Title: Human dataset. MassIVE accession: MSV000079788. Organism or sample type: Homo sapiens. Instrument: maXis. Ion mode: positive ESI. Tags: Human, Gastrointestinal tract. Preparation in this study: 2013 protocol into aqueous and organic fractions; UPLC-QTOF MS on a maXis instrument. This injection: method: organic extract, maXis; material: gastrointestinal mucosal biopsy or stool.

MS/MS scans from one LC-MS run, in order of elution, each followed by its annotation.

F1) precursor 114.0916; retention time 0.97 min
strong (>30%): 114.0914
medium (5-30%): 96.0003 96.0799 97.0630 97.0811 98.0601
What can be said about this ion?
Ion C6H12NO+, likely [M+H]+ of C6H11NO; structure open.
Peaks: 96.0799: C6H10N+ loss of H2O; 98.0601: C5H8NO+ loss of CH4; 114.0914: C6H12NO+ precursor
Possible structures for C6H11NO [M+H]+ (probability): 0.27 Caprolactam, OC1=NCCCCC1; 0.05 6-aminocyclohex-3-en-1-ol, NC1CC=CCC1O; 0.68 none of these

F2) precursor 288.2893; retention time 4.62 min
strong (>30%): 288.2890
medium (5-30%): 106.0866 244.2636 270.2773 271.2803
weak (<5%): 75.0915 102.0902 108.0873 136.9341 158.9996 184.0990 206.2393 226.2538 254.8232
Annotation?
Ion formula C17H38NO2+; adduct and structure open.
Peaks: 102.0902: C5H12NO+ loss of C12H26O; 106.0866: C4H12NO2+ loss of C13H26; 244.2636: C15H34NO+ loss of C2H4O; 270.2773: C17H36NO+ loss of H2O; 288.2890: C17H38NO2+ precursor
Possible structures for C17H34O2 [M+NH4]+ (probability): 0.28 Methyl hexadecanoate, CCCCCCCCCCCCCCCC(=O)OC; 0.05 FA 17:0, CCCCCCCCCCCCCCCCC(=O)O; 0.67 none of these

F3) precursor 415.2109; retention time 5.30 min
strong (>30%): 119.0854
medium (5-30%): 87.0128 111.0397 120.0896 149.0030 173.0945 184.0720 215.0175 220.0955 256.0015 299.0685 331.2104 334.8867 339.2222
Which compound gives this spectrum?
Ion formula C24H31O6+; adduct and structure open.
Peaks: 119.0854: C9H11+; 173.0945: C12H13O+

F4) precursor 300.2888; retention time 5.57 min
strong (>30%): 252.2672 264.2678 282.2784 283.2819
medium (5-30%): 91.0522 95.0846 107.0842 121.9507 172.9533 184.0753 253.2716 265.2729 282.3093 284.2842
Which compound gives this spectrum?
Ion formula C18H38NO2+; adduct and structure open.
Peaks: 95.0846: C7H11+; 107.0842: C8H11+ loss of C10H27NO2; 252.2672: C17H34N+ loss of CH4O2; 264.2678: C18H34N+ loss of 2 H2O; 282.2784: C18H36NO+ loss of H2O

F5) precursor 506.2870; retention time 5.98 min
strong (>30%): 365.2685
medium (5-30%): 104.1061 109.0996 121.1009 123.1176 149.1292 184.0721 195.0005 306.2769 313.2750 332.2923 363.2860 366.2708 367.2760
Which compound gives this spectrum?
Ion formula C24H45NO8P+; adduct and structure open. Likely class: Glycerophospholipids.
Peaks: 104.1061: C5H14NO+; 109.0996: C8H13+; 121.1009: C9H13+; 306.2769: C20H36NO+; 332.2923: C22H38NO+ loss of C2H7O7P; 363.2860: C23H39O3+ loss of CH6NO5P; 365.2685: C22H37O4+ loss of C2H8NO4P

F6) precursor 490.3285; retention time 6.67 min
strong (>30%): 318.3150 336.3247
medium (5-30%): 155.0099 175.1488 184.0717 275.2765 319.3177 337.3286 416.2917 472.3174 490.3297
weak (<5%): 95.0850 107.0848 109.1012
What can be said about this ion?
Level 3: related to LPE O-18:2, with +C2H2 (+26.0157 Da). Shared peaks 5, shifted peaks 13. So [M+H]+ of C25H48NO6P. The link is tentative.
Peaks: 95.0850: C7H11+; 107.0848: C8H11+; 109.1012: C8H13+; 155.0099: C3H8O5P+; 318.3150: C22H40N+ loss of C3H9O6P; 336.3247: C22H42NO+ loss of C3H7O5P; 416.2917: C22H43NO4P+ loss of C3H6O2; 472.3174: C25H47NO5P+ loss of H2O; 490.3297: C25H49NO6P+ precursor

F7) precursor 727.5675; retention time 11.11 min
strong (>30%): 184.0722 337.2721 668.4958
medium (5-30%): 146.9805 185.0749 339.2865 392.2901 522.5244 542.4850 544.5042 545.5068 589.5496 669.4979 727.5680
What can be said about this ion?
Ion formula C39H81N2NaO6P+; adduct and structure open.
Peaks: 522.5244: C34H68NO2+; 668.4958: C36H72NNaO6P+ loss of C3H9N; 727.5680: C39H81N2NaO6P+ precursor

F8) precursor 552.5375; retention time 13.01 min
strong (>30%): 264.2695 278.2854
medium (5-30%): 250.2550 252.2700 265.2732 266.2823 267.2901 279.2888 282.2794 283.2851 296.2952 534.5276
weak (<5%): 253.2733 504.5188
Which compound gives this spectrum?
ceramide; Cer 35:1;O2; C35H69NO3; [M+H]+.
Peaks: 266.2823: C18H36N+; 282.2794: C18H36NO+; 296.2952: C19H38NO+
